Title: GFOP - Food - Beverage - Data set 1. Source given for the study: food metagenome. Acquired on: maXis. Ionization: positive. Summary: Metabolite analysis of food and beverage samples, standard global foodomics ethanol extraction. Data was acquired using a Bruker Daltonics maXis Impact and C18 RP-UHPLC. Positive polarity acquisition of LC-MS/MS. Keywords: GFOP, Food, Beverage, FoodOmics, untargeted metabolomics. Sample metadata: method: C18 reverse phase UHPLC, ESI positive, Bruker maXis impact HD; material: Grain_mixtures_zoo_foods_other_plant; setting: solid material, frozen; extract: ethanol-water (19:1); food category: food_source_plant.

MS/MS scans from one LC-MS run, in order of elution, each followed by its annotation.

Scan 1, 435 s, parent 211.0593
83.0124 5 C4H3O2+
91.0547 20 C7H7+
105.0428 5
109.0285 12 C6H5O2+
109.0646 41 C7H9O+
119.0485 43 C8H7O+ (C2H4O4 lost)
123.0424 7 C7H7O2+ (C3H4O3 lost)
137.0588 23 C8H9O2+ (C2H2O3 lost)
147.0431 74 C9H7O2+ (CH2O2 + H2O lost)
148.0458 6
151.0386 6 C8H7O3+ (C2H4O2 lost)
157.0289 7
165.0541 25 C9H9O3+ (CH2O2 lost)
169.0495 5 C8H9O4+ (C2H2O lost)
175.0386 68 C10H7O3+ (2 H2O lost)
176.0403 6
193.0484 100 C10H9O4+ (H2O lost)
194.0516 7
Which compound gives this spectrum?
The ion is C10H11O5+.

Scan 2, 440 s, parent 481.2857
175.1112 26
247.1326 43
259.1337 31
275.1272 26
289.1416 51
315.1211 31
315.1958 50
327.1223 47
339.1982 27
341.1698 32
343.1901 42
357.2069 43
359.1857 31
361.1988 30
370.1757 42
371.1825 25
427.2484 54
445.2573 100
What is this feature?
No annotation.

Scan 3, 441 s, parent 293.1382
109.0280 7 C6H5O2+
151.0386 4 C8H7O3+
177.0176 100 C9H5O4+
178.0209 9
195.0283 66 C9H7O5+ (C7H14 lost)
196.0309 6
219.0645 79 C12H11O4+ (C4H10O lost)
220.0680 9
233.0808 7 C13H13O4+ (C3H8O lost)
275.1263 6 C16H19O4+ (H2O lost)
What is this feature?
Likely formula C16H20O5 ([M+H]+, ion C16H21O5+). Class: Benzopyrans.

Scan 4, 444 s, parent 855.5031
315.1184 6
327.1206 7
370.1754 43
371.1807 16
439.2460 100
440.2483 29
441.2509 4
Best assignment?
No annotation.

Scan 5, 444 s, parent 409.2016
107.0491 5 C7H7O+
121.0641 9 C8H9O+
165.0176 58 C8H5O4+
166.0214 6
177.0179 100 C9H5O4+
178.0205 10
183.0277 10
195.0284 68 C9H7O5+
196.0325 6
233.0812 61 C13H13O4+
234.0847 9
251.0917 5 C13H15O5+
285.0754 8
297.0754 29 C17H13O5+
298.0782 6
313.2714 4
Annotation?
Formula C25H28O5, ion [M+H]+. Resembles 6,8-Diprenylnaringenin (CC(C)=CCc1c(O)c(CC=C(C)C)c2c(c1O)C(=O)CC(c1ccc(O)cc1)O2) but not peak for peak; possibly an isomer.

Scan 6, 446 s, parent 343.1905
215.0697 6 C13H11O3+
227.0697 6 C14H11O3+
251.1066 9
254.0932 7
269.1166 100 C17H17O3+ (C4H10O lost)
270.1204 14
287.1273 53 C17H19O4+ (C4H8 lost)
288.1299 7
Identity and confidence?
Level 3: related to the [M+H-H2O]+ ion of 5,7-dihydroxy-4-(1-hydroxypropyl)-6-(3-methylbut-2-en-1-yl)-8-(3-methylbutanoyl)-2H-chromen-2-one, CCC(O)c1cc(=O)oc2c(C(=O)CC(C)C)c(O)c(CC=C(C)C)c(O)c12, with -CO (-27.9949 Da). That gives C21H27O4+. The scaffold is a hypothesis.

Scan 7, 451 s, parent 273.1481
117.0698 14 C9H9+
121.0635 26 C8H9O+
135.0434 10 C8H7O2+
135.0810 14 C9H11O+
143.0850 10 C11H11+
147.0807 15 C10H11O+
163.0367 10
171.0833 13
175.0369 55 C10H7O3+ (C7H14 lost)
175.0741 52 C11H11O2+ (C6H10O lost)
199.0756 26 C13H11O2+ (C4H10O lost)
201.1254 13 C14H17O+ (C3H4O2 lost)
203.0702 13 C12H11O3+ (C5H10 lost)
215.0705 14 C13H11O3+ (C4H10 lost)
217.0854 100 C13H13O3+ (C4H8 lost)
218.0891 19
219.1002 9 C13H15O3+ (C4H6 lost)
257.1159 17 C16H17O3+ (CH4 lost)
What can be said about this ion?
The ion is C17H21O3+.

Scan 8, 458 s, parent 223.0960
133.0638 5 C9H9O+ (C3H6O3 lost)
139.0381 17 C7H7O3+ (C5H8O lost)
161.0594 6 C10H9O2+ (C2H6O2 lost)
167.0331 100 C8H7O4+ (C4H8 lost)
168.0363 6
207.0641 11 C11H11O4+ (CH4 lost)
What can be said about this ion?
Likely formula C12H14O4 ([M+H]+, ion C12H15O4+).

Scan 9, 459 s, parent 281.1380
133.0641 6 C9H9O+
151.0743 4 C9H11O2+
161.0592 13 C10H9O2+
165.0539 9 C9H9O3+
179.0697 9 C10H11O3+
189.0542 12
207.0647 100 C11H11O4+ (C4H10O lost)
208.0681 10
225.0751 31 C11H13O5+ (C4H8 lost)
What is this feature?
Likely formula C15H20O5 ([M+H]+, ion C15H21O5+).

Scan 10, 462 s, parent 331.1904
121.0641 12 C8H9O+
175.0384 19 C10H7O3+
175.0745 23 C11H11O2+
191.0698 14 C11H11O3+
199.0743 9 C13H11O2+
201.1281 18 C14H17O+
209.0800 8 C11H13O4+
215.1065 12 C14H15O2+
217.0851 100 C13H13O3+
218.0892 15
229.1218 33 C15H17O2+
239.1062 8
255.0647 10
257.1165 83 C16H17O3+ (C4H10O lost)
258.1210 11
273.1486 8 C17H21O3+ (C3H6O lost)
275.1269 48 C16H19O4+ (C4H8 lost)
276.1275 7
What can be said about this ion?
Likely formula C20H26O4 ([M+H]+, ion C20H27O4+).

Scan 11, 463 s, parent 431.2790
175.0385 7 C10H7O3+
175.0756 9 C11H11O2+
177.0168 7 C9H5O4+
205.0867 8
217.0855 71 C13H13O3+
218.0888 10
219.0999 17 C13H15O3+
221.0811 14 C12H13O4+
229.0854 9 C14H13O3+
233.0799 65 C13H13O4+
234.0840 7
235.0950 17 C13H15O4+
239.0906 7 C12H15O5+
271.1329 34 C17H19O3+
273.1476 19 C17H21O3+
289.1429 100 C17H21O4+
290.1463 21
291.1550 9
Annotation?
Likely formula C26H38O5 ([M+H]+, ion C26H39O5+).

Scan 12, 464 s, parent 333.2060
121.0642 7 C8H9O+
149.0586 8 C9H9O2+
163.0746 25 C10H11O2+
191.0694 100 C11H11O3+
192.0725 11
209.0801 60 C11H13O4+
210.0834 6
Identity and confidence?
Likely formula C20H28O4 ([M+H]+, ion C20H29O4+).
Possible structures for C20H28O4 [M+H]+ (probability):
18% CC(C)=CCC1Cc2c(cc(O)c(C(=O)C(C)C)c2O)OC1(C)C
4% CCCc1cc(O)c(CC=C(C)CCC=C(C)C)c(O)c1C(=O)O
3% CC(C)=CCCC(C)=CCc1c(O)cc(O)c(C(=O)C(C)C)c1O
75% other

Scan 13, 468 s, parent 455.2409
231.0621 8
285.1109 11
289.1055 39
290.1079 11
311.1246 9 C17H20NaO4+
317.0992 76
318.1061 32
329.1374 10 C19H21O5+
369.1682 25
371.1830 14
387.1782 29
388.1814 9
411.2518 8 C24H36NaO4+ (CO2 lost)
419.2202 10
437.2298 51 C25H34NaO5+ (H2O lost)
438.2337 13
453.2612 9
455.2400 100 C25H36NaO6+ precursor
What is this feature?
Likely formula C25H36O6 ([M+Na]+, ion C25H36NaO6+).

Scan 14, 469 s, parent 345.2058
187.0765 7
191.0698 5 C11H11O3+
205.0832 7 C12H13O3+
207.0669 10
223.0965 6 C12H15O4+
225.0741 6
229.0846 21 C14H13O3+
229.1212 13 C15H17O2+
230.0883 5
233.0789 8 C13H13O4+
243.1372 7 C16H19O2+
247.0970 5 C14H15O4+ (C7H14 lost)
253.1210 12
256.1094 6
271.1317 84 C17H19O3+ (C4H10O lost)
272.1353 12
289.1426 100 C17H21O4+ (C4H8 lost)
290.1452 19
Which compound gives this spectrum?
The ion is C21H29O4+. This ion alone may not settle the call.

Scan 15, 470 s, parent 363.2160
135.0806 7 C9H11O+
177.0178 8 C9H5O4+
187.0733 9 C12H11O2+
201.0900 7 C13H13O2+
217.0860 6 C13H13O3+
221.0797 30 C12H13O4+
229.0844 24
229.1214 18 C15H17O2+
233.0803 26 C13H13O4+
243.1370 12 C16H19O2+
253.1196 11
257.1137 6
271.1325 94
272.1360 13
275.1250 20 C16H19O4+ (C5H12O lost)
289.1429 100 C17H21O4+ (C4H10O lost)
290.1452 18
293.1379 15 C16H21O5+ (C5H10 lost)
Which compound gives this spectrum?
Likely formula C21H30O5 ([M+H]+, ion C21H31O5+).

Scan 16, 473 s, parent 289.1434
109.0276 10 C6H5O2+
175.0381 7 C10H7O3+
177.0176 100 C9H5O4+
178.0213 9
195.0285 62
196.0336 5
215.0693 8 C13H11O3+ (C4H10O lost)
233.0798 52 C13H13O4+ (C4H8 lost)
234.0854 5
Which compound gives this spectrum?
The ion is C17H21O4+.
Possible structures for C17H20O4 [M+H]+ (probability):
23% CC(C)=CCc1cc(C(=O)O)cc(C(=O)C=C(C)C)c1O
15% CC(C)=CCc1cc(C(=O)O)cc2c1OC(C)(C)CC2=O
62% other

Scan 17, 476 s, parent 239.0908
91.0544 12 C7H7+
119.0851 16 C9H11+
123.0440 13 C7H7O2+
129.0692 28 C10H9+
147.0800 29 C10H11O+ (C2H4O4 lost)
151.0381 32 C8H7O3+ (C4H8O2 lost)
157.0642 13 C11H9O+ (CH6O4 lost)
160.0514 12
161.0233 14 C9H5O3+ (C3H10O2 lost)
161.0586 16 C10H9O2+ (C2H6O3 lost)
167.0334 15 C8H7O4+ (C4H8O lost)
175.0750 42 C11H11O2+ (CH2O2 + H2O lost)
179.0334 100 C9H7O4+ (C3H8O lost)
179.0696 27 C10H11O3+ (C2H4O2 lost)
183.0285 20 C8H7O5+ (C4H8 lost)
203.0696 55 C12H11O3+ (2 H2O lost)
206.0567 39
221.0802 60 C12H13O4+ (H2O lost)
Which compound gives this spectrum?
The ion is C12H15O5+.

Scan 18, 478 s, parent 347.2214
163.0382 7 C9H7O3+
163.0737 12 C10H11O2+
177.0907 6 C11H13O2+
187.0750 5 C12H11O2+
205.0856 100 C12H13O3+
206.0889 11
223.0958 91 C12H15O4+
224.0993 10
Best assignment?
Likely formula C21H30O4 ([M+H]+, ion C21H31O4+).

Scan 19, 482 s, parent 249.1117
119.0485 6 C8H7O+
121.0282 6 C7H5O2+
147.0436 16 C9H7O2+
175.0381 100 C10H7O3+ (C4H10O lost)
176.0429 10
193.0493 99 C10H9O4+ (C4H8 lost)
194.0524 6
Which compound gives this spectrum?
The ion is C14H17O4+.

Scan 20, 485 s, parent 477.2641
121.0646 10 C8H9O+
147.0435 8 C9H7O2+
177.0174 65 C9H5O4+
178.0220 7
195.0281 46 C9H7O5+
231.0646 15 C13H11O4+
233.0800 77 C13H13O4+
234.0843 12
251.0913 6 C13H15O5+
285.0745 4 C16H13O5+
297.0750 100 C17H13O5+
298.0793 23
351.1223 5 C21H19O5+
353.1376 26 C21H21O5+
354.1406 6
What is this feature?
Likely formula C30H36O5 ([M+H]+, ion C30H37O5+). Class: Flavonoids.
Possible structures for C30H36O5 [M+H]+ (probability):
14% CC(C)=CCC1=C(O)C(CC=C(C)C)(CC=C(C)C)C(=O)C2=C1OC(c1ccc(O)cc1)CC2=O
6% CC(C)=CCCC(C)=CCc1c(O)c(CC=C(C)C)c(O)c2c1OC(c1ccc(O)cc1)CC2=O (in silico)
4% CC(C)=CCCC(C)=CCc1c(O)c(CC=C(C)C)c2c(c1O)C(=O)CC(c1ccc(O)cc1)O2 (in silico)
76% other

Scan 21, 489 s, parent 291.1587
135.0800 8 C9H11O+
161.0965 4 C11H13O+
163.0386 4 C9H7O3+
175.0379 28 C10H7O3+
175.0758 21 C11H11O2+
176.0419 4
179.0342 8 C9H7O4+
189.0902 10 C12H13O2+
193.0511 5
199.0741 9
217.0854 100 C13H13O3+ (C4H10O lost)
218.0896 11
235.0959 63 C13H15O4+ (C4H8 lost)
236.0970 6
273.1474 5 C17H21O3+ (H2O lost)
291.1569 7 C17H23O4+ precursor
Annotation?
The ion is C17H23O4+.

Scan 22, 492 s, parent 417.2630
203.0693 45 C12H11O3+
217.0851 49 C13H13O3+
221.0805 34 C12H13O4+
235.0954 27 C13H15O4+
257.1167 27 C16H17O3+
269.1908 12 C19H25O+
273.1480 16 C17H21O3+
275.1273 52 C16H19O4+
276.1307 11
293.1378 100 C16H21O5+
294.1425 17
329.2109 10 C21H29O3+ (C4H8O2 lost)
343.1926 12
363.2310 14 C25H31O2+ (3 H2O lost)
381.2420 64 C25H33O3+ (2 H2O lost)
382.2461 21
399.2531 17 C25H35O4+ (H2O lost)
417.2618 10 C25H37O5+ precursor
Which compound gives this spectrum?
The ion is C25H37O5+.

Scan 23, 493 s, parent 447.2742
163.0387 8 C9H7O3+
175.0386 37 C10H7O3+
176.0415 5
187.0751 8 C12H11O2+
215.0697 56 C13H11O3+
216.0730 9
217.0851 17 C13H13O3+
219.1005 15 C13H15O3+
229.0849 9 C14H13O3+
231.1010 23 C14H15O3+
233.0802 100 C13H13O4+
234.0836 14
235.0944 7 C13H15O4+
247.0953 19 C14H15O4+
271.1328 8 C17H19O3+
273.1489 6 C17H21O3+
289.1429 24 C17H21O4+
303.1570 5 C18H23O4+
What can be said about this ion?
The ion is C26H39O6+.

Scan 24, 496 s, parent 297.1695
153.0557 7
155.0337 7 C7H7O4+
163.0383 16 C9H7O3+
167.0336 8 C8H7O4+
179.0336 20
183.0285 12 C8H7O5+
199.0601 7 C9H11O5+ (C7H14 lost)
205.0847 16
209.1180 7 C12H17O3+ (C4H8O2 lost)
221.0817 11
225.1105 11 C12H17O4+ (C4H8O lost)
237.1116 51 C13H17O4+ (C3H8O lost)
239.0911 12 C12H15O5+ (C4H10 lost)
241.1063 100 C12H17O5+ (C4H8 lost)
242.1090 9
255.1231 12 C13H19O5+ (C3H6 lost)
279.1581 25 C16H23O4+ (H2O lost)
297.1682 48 C16H25O5+ precursor
What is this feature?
Ion formula probably C16H25O5+.

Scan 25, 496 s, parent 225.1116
83.0129 5 C4H3O2+
123.0433 10 C7H7O2+
139.0385 28 C7H7O3+ (C5H10O lost)
140.0452 7
141.0535 7 C7H9O3+ (C5H8O lost)
151.0391 22 C8H7O3+ (C4H10O lost)
165.0543 6 C9H9O3+ (C3H8O lost)
167.0331 100 C8H7O4+ (C4H10 lost)
168.0385 12
169.0483 41 C8H9O4+ (C4H8 lost)
170.0534 4
183.0653 5 C9H11O4+ (C3H6 lost)
225.1119 23 C12H17O4+ precursor
Annotation?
Likely formula C12H16O4 ([M+H]+, ion C12H17O4+).

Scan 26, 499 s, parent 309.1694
139.0384 20 C7H7O3+
167.0332 89 C8H7O4+
168.0368 8
169.0488 7 C8H9O4+
179.0331 13 C9H7O4+
181.0482 7 C9H9O4+
183.0282 10 C8H7O5+
189.0906 4 C12H13O2+
193.0499 41 C10H9O4+
194.0523 5
217.0834 10
235.0962 100 C13H15O4+ (C4H10O lost)
236.0987 12
253.1065 99 C13H17O5+ (C4H8 lost)
254.1105 12
Which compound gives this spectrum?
Likely formula C17H24O5 ([M+H]+, ion C17H25O5+).

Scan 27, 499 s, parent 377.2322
139.0386 5 C7H7O3+
167.0334 78 C8H7O4+
168.0371 6
179.0331 4 C9H7O4+
193.0492 12 C10H9O4+
223.0958 19 C12H15O4+
235.0961 53 C13H15O4+
236.0996 6
253.1063 100 C13H17O5+
254.1102 13
Identity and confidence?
Likely formula C22H32O5 ([M+H]+, ion C22H33O5+).
Possible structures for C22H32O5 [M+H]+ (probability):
18% CC(C)=CCC1=C(O)C(O)(CC=C(C)C)C(=O)C(C(=O)CCC(C)C)=C1O
5% CCCCCC(=O)C1=C(O)C(CC=C(C)C)=C(O)C(O)(CC=C(C)C)C1=O
4% CCC(C)CC(=O)C1=C(O)C(CC=C(C)C)=C(O)C(O)(CC=C(C)C)C1=O
73% other

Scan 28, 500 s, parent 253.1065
119.0505 9
137.0628 10
139.0391 38 C7H7O3+
143.0869 6
147.0445 10 C9H7O2+
151.0392 7 C8H7O3+
163.0401 10
167.0335 100 C8H7O4+ (C5H10O lost)
168.0361 7
174.0639 6
179.0342 12 C9H7O4+ (C4H10O lost)
183.0284 15 C8H7O5+ (C5H10 lost)
192.0413 14
193.0481 56 C10H9O4+ (C3H8O lost)
194.0557 6
207.0619 6
217.0824 9
235.0943 24 C13H15O4+ (H2O lost)
What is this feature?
The ion is C13H17O5+. Possibly an in-source product of 26.

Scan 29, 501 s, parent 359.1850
137.0224 5 C7H5O3+
163.0375 6 C9H7O3+
191.0335 15 C10H7O4+
191.0705 7 C11H11O3+
205.0840 12 C12H13O3+
215.0707 12 C13H11O3+
221.0809 11 C12H13O4+
233.0804 100 C13H13O4+
234.0861 12
239.0909 8 C12H15O5+
289.1432 41 C17H21O4+ (C4H6O lost)
290.1489 8
Identity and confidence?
The ion is C21H27O5+.
